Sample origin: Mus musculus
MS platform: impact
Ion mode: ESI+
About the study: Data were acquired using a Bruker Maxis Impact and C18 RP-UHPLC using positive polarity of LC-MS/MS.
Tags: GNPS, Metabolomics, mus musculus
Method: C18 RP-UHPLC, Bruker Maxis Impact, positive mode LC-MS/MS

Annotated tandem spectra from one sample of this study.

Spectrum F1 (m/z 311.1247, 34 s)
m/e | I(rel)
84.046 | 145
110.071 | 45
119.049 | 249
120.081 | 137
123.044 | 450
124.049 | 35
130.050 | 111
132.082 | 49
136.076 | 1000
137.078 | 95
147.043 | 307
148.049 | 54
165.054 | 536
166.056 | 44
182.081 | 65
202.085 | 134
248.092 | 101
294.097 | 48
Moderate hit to Glutamyltyrosine, NC(CCC(=O)NC(Cc1ccc(O)cc1)C(=O)O)C(=O)O; C14H18N2O6 as [M+H]+. The formula is firmer than the structure.
Fragment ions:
  119.049 C8H7O+
  123.044 C7H7O2+
  130.050 C5H8NO3+
  136.076 C8H10NO+
  147.043 C9H7O2+
  165.054 C9H9O3+
  182.081 C9H12NO3+
  202.085 C12H12NO2+
  248.092 C13H14NO4+ loss of CH5NO2
  294.097 C14H16NO6+ loss of NH3

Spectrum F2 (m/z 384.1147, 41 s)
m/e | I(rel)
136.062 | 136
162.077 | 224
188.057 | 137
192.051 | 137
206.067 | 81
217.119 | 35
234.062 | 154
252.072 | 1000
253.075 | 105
S-N6-succinyladenosine, C14H17N5O8, [M+H]+, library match (level 2). SMILES O=C(O)CC(Nc1ncnc2c1ncn2C1OC(CO)C(O)C1O)C(=O)O A positional isomer or stereoisomer could give the same spectrum.
Fragment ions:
  136.062 C5H6N5+ protonated adenine
  188.057 C8H6N5O+
  192.051 C7H6N5O2+
  252.072 C9H10N5O4+ (*n1cnc2c(NC(CC(=O)O)C(=O)O)ncnc21)

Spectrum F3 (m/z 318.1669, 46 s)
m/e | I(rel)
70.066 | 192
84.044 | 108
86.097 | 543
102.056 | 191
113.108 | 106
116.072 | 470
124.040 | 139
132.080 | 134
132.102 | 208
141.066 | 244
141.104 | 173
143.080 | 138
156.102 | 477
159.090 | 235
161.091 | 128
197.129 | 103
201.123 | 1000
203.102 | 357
C13H24N3O6+; most likely C13H23N3O6 as [M+H]+. No structure assigned.
Possible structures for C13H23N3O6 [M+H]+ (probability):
  Asp-Leu-Ala, CC(C)CC(NC(=O)C(N)CC(=O)O)C(=O)NC(C)C(=O)O: 7%
  Asp-Ile-Ala, CCC(C)C(NC(=O)C(N)CC(=O)O)C(=O)NC(C)C(=O)O: 5%
  something else: 88%
Fragment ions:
  84.044 C4H6NO+
  86.097 C5H12N+
  113.108 C6H13N2+
  116.072 C5H10NO2+
  124.040 C6H6NO2+
  132.080 C9H10N+
  132.102 C6H14NO2+
  141.066 C6H9N2O2+
  156.102 C8H14NO2+
  197.129 C10H17N2O2+
  201.123 C9H17N2O3+
  203.102 C8H15N2O4+

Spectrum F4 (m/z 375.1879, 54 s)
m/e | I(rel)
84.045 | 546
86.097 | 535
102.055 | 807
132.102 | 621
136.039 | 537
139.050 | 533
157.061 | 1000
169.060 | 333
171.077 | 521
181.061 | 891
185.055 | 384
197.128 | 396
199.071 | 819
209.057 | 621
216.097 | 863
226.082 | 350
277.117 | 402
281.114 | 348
C15H27N4O7+; most likely C15H26N4O7 as [M+H]+. No structure assigned.
Possible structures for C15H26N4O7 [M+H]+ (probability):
  Asn-Glu-Leu, CC(C)CC(NC(=O)C(CCC(=O)O)NC(=O)C(N)CC(N)=O)C(=O)O: 13%
  Asn-Glu-Ile, CCC(C)C(NC(=O)C(CCC(=O)O)NC(=O)C(N)CC(N)=O)C(=O)O: 9%
  something else: 78%
Fragment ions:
  84.045 C4H6NO+
  86.097 C5H12N+
  102.055 C4H8NO2+
  132.102 C6H14NO2+
  136.039 C7H6NO2+
  139.050 C6H7N2O2+
  157.061 C6H9N2O3+
  169.060 C7H9N2O3+
  171.077 C7H11N2O3+
  181.061 C8H9N2O3+
  185.055 C7H9N2O4+
  197.128 C10H17N2O2+
  199.071 C8H11N2O4+
  216.097 C8H14N3O4+
  226.082 C9H12N3O4+
  277.117 C14H17N2O4+ loss of CH10N2O3
  281.114 C13H17N2O5+ loss of C2H10N2O2

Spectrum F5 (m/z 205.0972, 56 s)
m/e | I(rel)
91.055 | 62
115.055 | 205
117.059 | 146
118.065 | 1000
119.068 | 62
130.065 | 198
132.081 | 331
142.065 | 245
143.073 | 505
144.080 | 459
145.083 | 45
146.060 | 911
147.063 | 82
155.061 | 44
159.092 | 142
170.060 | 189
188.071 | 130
Level 2: Tryptophan | C11H12N2O2 | [M+H]+ | c1ccc2c(CC(N)C(=O)O)c[nH]c2c1.
Fragment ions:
  91.055 C7H7+
  115.055 C9H7+ loss of C2H6N2O2
  118.065 C8H8N+ (*c1c[nH]c2ccccc12)
  130.065 C9H8N+ indolylmethyl (quinolinium)
  132.081 C9H10N+ (*Cc1c[nH]c2ccccc12)
  142.065 C10H8N+ loss of CH5NO2
  143.073 C10H9N+•
  144.080 C10H10N+ loss of CH3NO2
  146.060 C9H8NO+ loss of C2H5NO
  159.092 C10H11N2+ tryptophan immonium
  170.060 C11H8NO+ loss of H2O + NH3
  188.071 C11H10NO2+ loss of NH3

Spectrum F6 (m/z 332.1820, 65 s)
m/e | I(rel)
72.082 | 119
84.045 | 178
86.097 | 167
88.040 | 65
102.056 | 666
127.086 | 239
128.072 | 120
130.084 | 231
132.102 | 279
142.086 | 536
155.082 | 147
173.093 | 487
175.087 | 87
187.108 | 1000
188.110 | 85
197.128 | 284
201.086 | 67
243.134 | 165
C14H26N3O6+; most likely C14H25N3O6 as [M+H]+. No structure assigned.
Possible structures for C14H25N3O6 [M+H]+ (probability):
  Glu-Ala-Ile, CCC(C)C(NC(=O)C(C)NC(=O)C(N)CCC(=O)O)C(=O)O: 8%
  Glu-Ala-Leu, CC(C)CC(NC(=O)C(C)NC(=O)C(N)CCC(=O)O)C(=O)O: 3%
  something else: 89%
Fragment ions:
  84.045 C4H6NO+
  86.097 C5H12N+
  102.056 C4H8NO2+
  132.102 C6H14NO2+
  142.086 C7H12NO2+
  155.082 C7H11N2O2+
  173.093 C7H13N2O3+
  175.087 C10H11N2O+
  187.108 C8H15N2O3+
  197.128 C10H17N2O2+
  201.086 C8H13N2O4+
  243.134 C11H19N2O4+ loss of C3H7NO2

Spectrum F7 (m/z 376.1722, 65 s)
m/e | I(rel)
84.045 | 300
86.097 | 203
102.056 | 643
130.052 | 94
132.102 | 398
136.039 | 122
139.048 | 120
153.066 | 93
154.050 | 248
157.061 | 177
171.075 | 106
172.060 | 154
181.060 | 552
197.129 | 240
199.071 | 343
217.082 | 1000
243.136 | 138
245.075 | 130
C15H26N3O8+; most likely C15H25N3O8 as [M+H]+. No structure assigned. Likely class: Polypeptides.
Possible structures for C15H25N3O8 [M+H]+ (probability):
  Asp-Glu-Leu, CC(C)CC(NC(=O)C(CCC(=O)O)NC(=O)C(N)CC(=O)O)C(=O)O: 10%
  Asp-Glu-Ile, CCC(C)C(NC(=O)C(CCC(=O)O)NC(=O)C(N)CC(=O)O)C(=O)O: 7%
  Glu-Asp-Ile, CCC(C)C(NC(=O)C(CC(=O)O)NC(=O)C(N)CCC(=O)O)C(=O)O: 4%
  something else: 79%
Fragment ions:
  86.097 C5H12N+
  102.056 C4H8NO2+
  132.102 C6H14NO2+
  136.039 C7H6NO2+
  153.066 C7H9N2O2+
  154.050 C7H8NO3+
  157.061 C6H9N2O3+
  172.060 C7H10NO4+
  181.060 C8H9N2O3+
  197.129 C10H17N2O2+
  199.071 C8H11N2O4+
  217.082 C8H13N2O5+
  243.136 C14H17N3O+•

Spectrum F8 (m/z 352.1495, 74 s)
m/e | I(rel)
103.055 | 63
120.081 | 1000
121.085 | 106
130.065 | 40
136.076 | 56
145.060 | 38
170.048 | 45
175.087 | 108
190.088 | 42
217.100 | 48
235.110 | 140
C16H22N3O6+; most likely C16H21N3O6 as [M+H]+. No structure assigned.
Fragment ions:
  130.065 C9H8N+
  136.076 C8H10NO+
  175.087 C10H11N2O+
  235.110 C15H13N3+•

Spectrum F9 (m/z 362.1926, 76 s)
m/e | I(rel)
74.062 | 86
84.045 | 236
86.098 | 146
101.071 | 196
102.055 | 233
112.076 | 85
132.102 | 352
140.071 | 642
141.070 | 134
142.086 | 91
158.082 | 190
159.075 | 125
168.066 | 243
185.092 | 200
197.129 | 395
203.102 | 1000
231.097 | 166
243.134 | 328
C15H28N3O7+; most likely C15H27N3O7 as [M+H]+. No structure assigned.
Possible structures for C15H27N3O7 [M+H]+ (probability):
  Thr-Glu-Leu, CC(C)CC(NC(=O)C(CCC(=O)O)NC(=O)C(N)C(C)O)C(=O)O: 16%
  Thr-Glu-Ile, CCC(C)C(NC(=O)C(CCC(=O)O)NC(=O)C(N)C(C)O)C(=O)O: 14%
  something else: 70%
Fragment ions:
  101.071 C4H9N2O+
  102.055 C4H8NO2+
  112.076 C6H10NO+
  132.102 C6H14NO2+
  140.071 C7H10NO2+
  141.070 C11H9+
  142.086 C7H12NO2+
  158.082 C7H12NO3+
  168.066 C8H10NO3+
  185.092 C8H13N2O3+
  197.129 C10H17N2O2+
  203.102 C8H15N2O4+
  231.097 C9H15N2O5+
  243.134 C11H19N2O4+

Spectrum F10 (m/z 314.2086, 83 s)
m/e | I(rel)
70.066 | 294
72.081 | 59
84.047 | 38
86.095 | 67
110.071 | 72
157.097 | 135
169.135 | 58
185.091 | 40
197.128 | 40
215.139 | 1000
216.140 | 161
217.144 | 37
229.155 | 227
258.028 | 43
C15H28N3O4+; most likely C15H27N3O4 as [M+H]+. No structure assigned.
Possible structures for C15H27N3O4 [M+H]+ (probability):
  Val-Pro-Val, CC(C)C(N)C(=O)N1CCCC1C(=O)NC(C(=O)O)C(C)C: 22%
  Pro-Val-Val, CC(C)C(NC(=O)C(NC(=O)C1CCCN1)C(C)C)C(=O)O: 6%
  something else: 72%
Fragment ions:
  72.081 C4H10N+
  110.071 C5H8N3+
  157.097 C7H13N2O2+
  197.128 C10H17N2O2+
  215.139 C10H19N2O3+ loss of C5H9NO
  229.155 C11H21N2O3+ loss of C4H7NO

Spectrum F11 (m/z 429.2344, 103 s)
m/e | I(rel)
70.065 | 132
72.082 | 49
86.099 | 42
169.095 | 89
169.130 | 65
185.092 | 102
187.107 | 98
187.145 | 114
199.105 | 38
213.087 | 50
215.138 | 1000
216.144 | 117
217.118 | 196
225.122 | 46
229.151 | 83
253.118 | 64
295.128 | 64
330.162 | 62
C19H33N4O7+; most likely C19H32N4O7 as [M+H]+. No structure assigned.
Possible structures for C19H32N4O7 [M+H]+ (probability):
  CC(C)C(N)C(=O)NC(CC(=O)O)C(=O)N1CCCC1C(=O)NC(C(=O)O)C(C)C (in silico): 16%
  something else: 84%
Fragment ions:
  70.065 C4H8N+
  185.092 C8H13N2O3+
  187.145 C9H19N2O2+
  213.087 C9H13N2O4+
  215.138 C10H19N2O3+
  217.118 C9H17N2O4+
  253.118 C12H17N2O4+
  295.128 C14H19N2O5+

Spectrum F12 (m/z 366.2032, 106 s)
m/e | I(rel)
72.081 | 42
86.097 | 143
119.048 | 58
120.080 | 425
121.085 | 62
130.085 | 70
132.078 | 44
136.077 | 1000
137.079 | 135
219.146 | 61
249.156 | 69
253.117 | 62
C18H28N3O5+; most likely C18H27N3O5 as [M+H]+. No structure assigned.
Fragment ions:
  72.081 C4H10N+
  86.097 C5H12N+
  136.077 C8H10NO+

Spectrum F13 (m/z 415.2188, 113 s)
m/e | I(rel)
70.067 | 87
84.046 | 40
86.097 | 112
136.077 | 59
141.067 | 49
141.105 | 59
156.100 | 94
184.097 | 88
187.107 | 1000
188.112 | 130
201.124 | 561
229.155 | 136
C18H31N4O7+; most likely C18H30N4O7 as [M+H]+. No structure assigned. Likely class: Polypeptides.
Possible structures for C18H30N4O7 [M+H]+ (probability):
  CCC(C)C(NC(=O)C(N)CC(=O)O)C(=O)N1CCCC1C(=O)NC(C)C(=O)O (in silico): 8%
  CC(C)CC(NC(=O)C(N)CC(=O)O)C(=O)N1CCCC1C(=O)NC(C)C(=O)O (in silico): 4%
  something else: 88%
Fragment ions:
  86.097 C5H12N+
  141.067 C6H9N2O2+
  184.097 C9H14NO3+
  187.107 C8H15N2O3+
  201.124 C9H17N2O3+
  229.155 C11H21N2O3+

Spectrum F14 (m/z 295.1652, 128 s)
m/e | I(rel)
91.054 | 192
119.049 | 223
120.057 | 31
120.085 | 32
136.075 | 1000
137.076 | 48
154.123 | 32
H-Tyr-Leu-OH, C15H22N2O4, [M+H]+, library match (level 2). SMILES CC(C)CC(NC(=O)C(N)Cc1ccc(O)cc1)C(=O)O The spectrum does not separate it from H-Tyr-Ile-OH (CCC(C)C(NC(=O)C(N)Cc1ccc(O)cc1)C(=O)O).
Fragment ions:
  91.054 C7H7+
  119.049 C8H7O+
  136.075 C8H10NO+

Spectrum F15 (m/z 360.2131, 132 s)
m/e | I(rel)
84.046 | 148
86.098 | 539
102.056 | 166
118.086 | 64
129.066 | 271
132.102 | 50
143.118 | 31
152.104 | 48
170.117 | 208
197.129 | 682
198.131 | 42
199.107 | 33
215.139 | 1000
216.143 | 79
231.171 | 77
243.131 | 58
C16H30N3O6+; most likely C16H29N3O6 as [M+H]+. No structure assigned.
Possible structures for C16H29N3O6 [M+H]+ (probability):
  Glu-Ile-Val, CCC(C)C(NC(=O)C(N)CCC(=O)O)C(=O)NC(C(=O)O)C(C)C: 12%
  Glu-Leu-Val, CC(C)CC(NC(=O)C(N)CCC(=O)O)C(=O)NC(C(=O)O)C(C)C: 8%
  something else: 80%
Fragment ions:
  102.056 C4H8NO2+
  118.086 C5H12NO2+
  129.066 C5H9N2O2+
  132.102 C6H14NO2+
  152.104 C4H14N3O3+
  170.117 C9H16NO2+
  197.129 C10H17N2O2+
  215.139 C10H19N2O3+
  231.171 C11H23N2O3+

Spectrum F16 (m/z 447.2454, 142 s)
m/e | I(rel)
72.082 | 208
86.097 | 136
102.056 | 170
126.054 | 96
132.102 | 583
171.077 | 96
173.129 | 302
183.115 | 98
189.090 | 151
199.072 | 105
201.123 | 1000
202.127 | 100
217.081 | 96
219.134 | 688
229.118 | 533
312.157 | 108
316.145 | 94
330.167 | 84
C19H35N4O8+; most likely C19H34N4O8 as [M+H]+. No structure assigned.
Fragment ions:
  72.082 C4H10N+
  86.097 C5H12N+
  132.102 C6H14NO2+
  171.077 C7H11N2O3+
  173.129 C8H17N2O2+
  189.090 C10H11N3O+•
  199.072 C8H11N2O4+
  201.123 C9H17N2O3+
  217.081 C8H13N2O5+
  219.134 C9H19N2O4+
  229.118 C10H17N2O4+
  330.167 C14H24N3O6+

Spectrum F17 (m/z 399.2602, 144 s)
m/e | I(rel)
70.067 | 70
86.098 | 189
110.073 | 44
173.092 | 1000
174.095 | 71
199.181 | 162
C19H35N4O5+; most likely C19H34N4O5 as [M+H]+. No structure assigned.
Fragment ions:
  173.092 C7H13N2O3+
  199.181 C11H23N2O+

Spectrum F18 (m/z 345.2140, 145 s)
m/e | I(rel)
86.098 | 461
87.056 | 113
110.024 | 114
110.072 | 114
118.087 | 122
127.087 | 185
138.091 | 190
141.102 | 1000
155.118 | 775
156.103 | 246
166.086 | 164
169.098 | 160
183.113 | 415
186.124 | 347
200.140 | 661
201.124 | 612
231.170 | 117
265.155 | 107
C15H29N4O5+; most likely C15H28N4O5 as [M+H]+. No structure assigned.
Possible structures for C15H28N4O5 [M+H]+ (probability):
  Asn-Leu-Val, CC(C)CC(NC(=O)C(N)CC(N)=O)C(=O)NC(C(=O)O)C(C)C: 15%
  Asn-Ile-Val, CCC(C)C(NC(=O)C(N)CC(N)=O)C(=O)NC(C(=O)O)C(C)C: 11%
  something else: 74%
Fragment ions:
  87.056 C3H7N2O+
  110.024 C5H4NO2+
  110.072 C5H8N3+
  118.087 C5H12NO2+
  127.087 C6H11N2O+
  138.091 C8H12NO+
  141.102 C7H13N2O+
  155.118 C8H15N2O+
  156.103 C8H14NO2+
  166.086 C9H12NO2+
  169.098 C8H13N2O2+
  183.113 C9H15N2O2+
  186.124 C8H16N3O2+
  200.140 C9H18N3O2+
  201.124 C9H17N2O3+
  231.170 C11H23N2O3+
  265.155 C14H21N2O3+ loss of CH8N2O2

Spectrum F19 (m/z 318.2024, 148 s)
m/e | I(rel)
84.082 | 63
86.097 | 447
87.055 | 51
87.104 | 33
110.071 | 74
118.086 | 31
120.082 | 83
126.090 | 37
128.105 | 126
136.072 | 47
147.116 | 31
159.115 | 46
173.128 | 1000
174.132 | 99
C14H28N3O5+; most likely C14H27N3O5 as [M+H]+. No structure assigned.
Possible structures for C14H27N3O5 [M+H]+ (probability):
  Ser-Leu-Val, CC(C)CC(NC(=O)C(N)CO)C(=O)NC(C(=O)O)C(C)C: 19%
  Ser-Ile-Val, CCC(C)C(NC(=O)C(N)CO)C(=O)NC(C(=O)O)C(C)C: 11%
  something else: 70%
Fragment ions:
  84.082 C5H10N+
  86.097 C5H12N+
  87.055 C3H7N2O+
  110.071 C5H8N3+
  136.072 C3H10N3O3+
  173.128 C8H17N2O2+

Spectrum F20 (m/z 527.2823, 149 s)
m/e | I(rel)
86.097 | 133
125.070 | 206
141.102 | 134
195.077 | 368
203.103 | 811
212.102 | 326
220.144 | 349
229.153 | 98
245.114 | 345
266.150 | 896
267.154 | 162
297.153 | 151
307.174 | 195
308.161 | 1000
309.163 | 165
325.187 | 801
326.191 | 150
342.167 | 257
C23H39N6O8+; most likely C23H38N6O8 as [M+H]+. No structure assigned.
Possible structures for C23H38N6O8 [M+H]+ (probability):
  CC(C)CC(NC(=O)C1CCCN1C(=O)C(N)CC(N)=O)C(=O)N1CCCC1C(=O)NC(CO)C(=O)O (in silico): 7%
  CCC(C)C(NC(=O)C1CCCN1C(=O)C(N)CC(N)=O)C(=O)N1CCCC1C(=O)NC(CO)C(=O)O (in silico): 4%
  something else: 89%
Fragment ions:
  86.097 C5H12N+
  125.070 C6H9N2O+
  141.102 C7H13N2O+
  195.077 C9H11N2O3+
  203.103 C8H15N2O4+
  212.102 C9H14N3O3+
  220.144 C12H18N3O+
  266.150 C13H20N3O3+
  308.161 C15H22N3O4+
  342.167 C15H24N3O6+

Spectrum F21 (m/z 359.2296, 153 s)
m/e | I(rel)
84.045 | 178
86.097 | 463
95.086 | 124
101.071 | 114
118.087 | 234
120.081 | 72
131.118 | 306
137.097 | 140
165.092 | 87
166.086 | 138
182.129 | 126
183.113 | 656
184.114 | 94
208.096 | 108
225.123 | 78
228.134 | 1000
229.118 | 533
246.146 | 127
C16H31N4O5+; most likely C16H30N4O5 as [M+H]+. No structure assigned. Likely class: Carboxylic acids and derivatives.
Possible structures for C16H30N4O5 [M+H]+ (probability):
  Ile-Gln-Val, CCC(C)C(N)C(=O)NC(CCC(N)=O)C(=O)NC(C(=O)O)C(C)C: 19%
  Leu-Gln-Val, CC(C)CC(N)C(=O)NC(CCC(N)=O)C(=O)NC(C(=O)O)C(C)C: 9%
  something else: 72%
Fragment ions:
  84.045 C4H6NO+
  86.097 C5H12N+
  95.086 C7H11+
  101.071 C4H9N2O+
  118.087 C5H12NO2+
  131.118 C6H15N2O+
  165.092 C10H13O2+
  166.086 C9H12NO2+
  182.129 C9H16N3O+
  183.113 C9H15N2O2+
  225.123 C11H17N2O3+
  228.134 C10H18N3O3+
  229.118 C10H17N2O4+
  246.146 C10H20N3O4+

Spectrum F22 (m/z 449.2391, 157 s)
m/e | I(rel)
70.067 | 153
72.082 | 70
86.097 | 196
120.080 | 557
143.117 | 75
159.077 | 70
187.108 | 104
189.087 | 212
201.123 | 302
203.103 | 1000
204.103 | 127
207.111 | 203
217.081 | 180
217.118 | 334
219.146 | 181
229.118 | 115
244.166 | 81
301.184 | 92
C22H33N4O6+; most likely C22H32N4O6 as [M+H]+. No structure assigned. Likely class: Polypeptides.
Possible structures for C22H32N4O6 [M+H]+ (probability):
  CC(C)C(N)C(=O)NC(Cc1ccccc1)C(=O)N1CCCC1C(=O)NC(CO)C(=O)O (in silico): 8%
  CC(C)C(NC(=O)C(N)Cc1ccccc1)C(=O)N1CCCC1C(=O)NC(CO)C(=O)O (in silico): 7%
  something else: 85%
Fragment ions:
  72.082 C4H10N+
  86.097 C5H12N+
  143.117 C7H15N2O+
  159.077 C6H11N2O3+
  187.108 C8H15N2O3+
  189.087 C7H13N2O4+
  201.123 C9H17N2O3+
  203.103 C8H15N2O4+
  217.081 C8H13N2O5+
  217.118 C9H17N2O4+
  219.146 C8H19N4O3+
  229.118 C10H17N2O4+
  244.166 C11H22N3O3+

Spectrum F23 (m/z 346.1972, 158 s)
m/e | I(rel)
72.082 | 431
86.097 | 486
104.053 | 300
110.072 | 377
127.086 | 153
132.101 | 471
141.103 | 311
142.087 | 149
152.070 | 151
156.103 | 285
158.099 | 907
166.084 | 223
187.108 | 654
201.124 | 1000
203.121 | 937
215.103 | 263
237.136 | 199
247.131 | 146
C15H28N3O6+; most likely C15H27N3O6 as [M+H]+. No structure assigned.
Fragment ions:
  86.097 C5H12N+
  110.072 C5H8N3+
  127.086 C6H11N2O+
  132.101 C6H14NO2+
  141.103 C7H13N2O+
  142.087 C7H12NO2+
  152.070 C8H10NO2+
  187.108 C8H15N2O3+
  201.124 C9H17N2O3+
  215.103 C9H15N2O4+
  237.136 C13H19NO3+•
  247.131 C13H17N3O2+•

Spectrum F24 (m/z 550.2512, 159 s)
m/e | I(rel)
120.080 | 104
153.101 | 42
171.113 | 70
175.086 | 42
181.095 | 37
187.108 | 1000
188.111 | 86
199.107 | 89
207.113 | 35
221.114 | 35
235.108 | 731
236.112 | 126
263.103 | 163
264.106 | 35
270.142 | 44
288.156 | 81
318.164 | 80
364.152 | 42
C25H36N5O9+; most likely C25H35N5O9 as [M+H]+. No structure assigned. Likely class: Polypeptides.
Possible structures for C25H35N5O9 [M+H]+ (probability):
  CC(NC(=O)C1CCCN1C(=O)C(NC(=O)C(Cc1ccccc1)NC(=O)C(N)CC(=O)O)C(C)O)C(=O)O (in silico): 21%
  something else: 79%
Fragment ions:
  153.101 C8H13N2O+
  171.113 C8H15N2O2+
  175.086 C10H11N2O+
  187.108 C8H15N2O3+
  199.107 C9H15N2O3+
  235.108 C12H15N2O3+
  263.103 C13H15N2O4+
  288.156 C12H22N3O5+
  318.164 C8H24N5O8+

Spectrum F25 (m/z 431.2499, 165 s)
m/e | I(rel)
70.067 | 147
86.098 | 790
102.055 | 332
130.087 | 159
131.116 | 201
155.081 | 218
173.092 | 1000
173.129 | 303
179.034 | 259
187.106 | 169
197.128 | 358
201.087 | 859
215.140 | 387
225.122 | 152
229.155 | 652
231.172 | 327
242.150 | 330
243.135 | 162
C19H35N4O7+; most likely C19H34N4O7 as [M+H]+. No structure assigned.
Fragment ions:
  102.055 C4H8NO2+
  130.087 C6H12NO2+
  155.081 C7H11N2O2+
  173.092 C7H13N2O3+
  173.129 C8H17N2O2+
  179.034 C9H7O4+
  197.128 C10H17N2O2+
  201.087 C8H13N2O4+
  215.140 C10H19N2O3+
  225.122 C11H17N2O3+
  229.155 C11H21N2O3+
  242.150 C11H20N3O3+

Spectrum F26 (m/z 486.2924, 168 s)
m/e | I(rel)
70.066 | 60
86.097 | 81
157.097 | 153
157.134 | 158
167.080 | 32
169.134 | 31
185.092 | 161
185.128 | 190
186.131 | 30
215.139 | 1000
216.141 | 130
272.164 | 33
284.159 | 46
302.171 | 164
C22H40N5O7+; most likely C22H39N5O7 as [M+H]+. No structure assigned.
Possible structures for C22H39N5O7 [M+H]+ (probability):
  CC(C)CC(N)C(=O)NC(C)C(=O)NC(CO)C(=O)N1CCCC1C(=O)NC(C(=O)O)C(C)C (in silico): 9%
  CC(C)CC(NC(=O)C(C)N)C(=O)NC(CO)C(=O)N1CCCC1C(=O)NC(C(=O)O)C(C)C (in silico): 3%
  something else: 88%
Fragment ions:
  86.097 C5H12N+
  157.097 C7H13N2O2+
  157.134 C8H17N2O+
  185.092 C8H13N2O3+
  185.128 C9H17N2O2+
  215.139 C10H19N2O3+
  302.171 C13H24N3O5+

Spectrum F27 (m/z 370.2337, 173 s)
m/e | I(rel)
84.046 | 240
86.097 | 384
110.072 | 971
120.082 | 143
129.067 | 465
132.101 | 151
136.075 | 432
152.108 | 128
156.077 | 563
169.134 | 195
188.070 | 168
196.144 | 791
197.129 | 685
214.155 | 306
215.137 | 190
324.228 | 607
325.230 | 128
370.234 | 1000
Ion formula C18H32N3O5+; adduct and structure open.
Fragment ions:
  86.097 C5H12N+
  110.072 C5H8N3+
  129.067 C5H9N2O2+
  136.075 C8H10NO+
  156.077 C6H10N3O2+
  169.134 C9H17N2O+
  188.070 C11H10NO2+
  196.144 C10H18N3O+
  197.129 C10H17N2O2+
  214.155 C10H20N3O2+
  324.228 C17H30N3O3+ loss of CH2O2
  370.234 C18H32N3O5+ (precursor)

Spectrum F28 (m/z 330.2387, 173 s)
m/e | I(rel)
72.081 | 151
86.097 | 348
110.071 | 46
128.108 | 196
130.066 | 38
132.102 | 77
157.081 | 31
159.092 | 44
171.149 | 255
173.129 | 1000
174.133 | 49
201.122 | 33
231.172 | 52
C16H32N3O4+; most likely C16H31N3O4 as [M+H]+. No structure assigned.
Possible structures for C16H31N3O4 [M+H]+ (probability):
  Val-Val-Ile, CCC(C)C(NC(=O)C(NC(=O)C(N)C(C)C)C(C)C)C(=O)O: 30%
  Val-Val-Leu, CC(C)CC(NC(=O)C(NC(=O)C(N)C(C)C)C(C)C)C(=O)O: 9%
  something else: 61%
Fragment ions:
  72.081 C4H10N+
  86.097 C5H12N+
  110.071 C5H8N3+
  128.108 C7H14NO+
  132.102 C6H14NO2+
  159.092 C10H11N2+
  171.149 C9H19N2O+
  173.129 C8H17N2O2+

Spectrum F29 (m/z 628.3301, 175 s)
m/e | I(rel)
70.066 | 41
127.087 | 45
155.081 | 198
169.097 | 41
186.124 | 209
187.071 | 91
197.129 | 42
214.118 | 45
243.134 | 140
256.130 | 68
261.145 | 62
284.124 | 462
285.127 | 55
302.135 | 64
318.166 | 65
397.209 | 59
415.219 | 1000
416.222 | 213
C27H46N7O10+; most likely C27H45N7O10 as [M+H]+. No structure assigned.
Possible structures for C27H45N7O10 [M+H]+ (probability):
  CCC(C)C(NC(=O)C(CCC(=O)O)NC(=O)CNC(=O)C1CCCN1C(=O)C(NC(=O)C(N)CC(N)=O)C(C)C)C(=O)O (in silico): 8%
  CC(C)CC(NC(=O)C(CCC(=O)O)NC(=O)CNC(=O)C1CCCN1C(=O)C(NC(=O)C(N)CC(N)=O)C(C)C)C(=O)O (in silico): 3%
  something else: 89%
Fragment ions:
  127.087 C6H11N2O+
  155.081 C7H11N2O2+
  169.097 C8H13N2O2+
  186.124 C8H16N3O2+
  187.071 C7H11N2O4+
  197.129 C10H17N2O2+
  214.118 C9H16N3O3+
  243.134 C11H19N2O4+
  284.124 C12H18N3O5+
  415.219 C18H31N4O7+
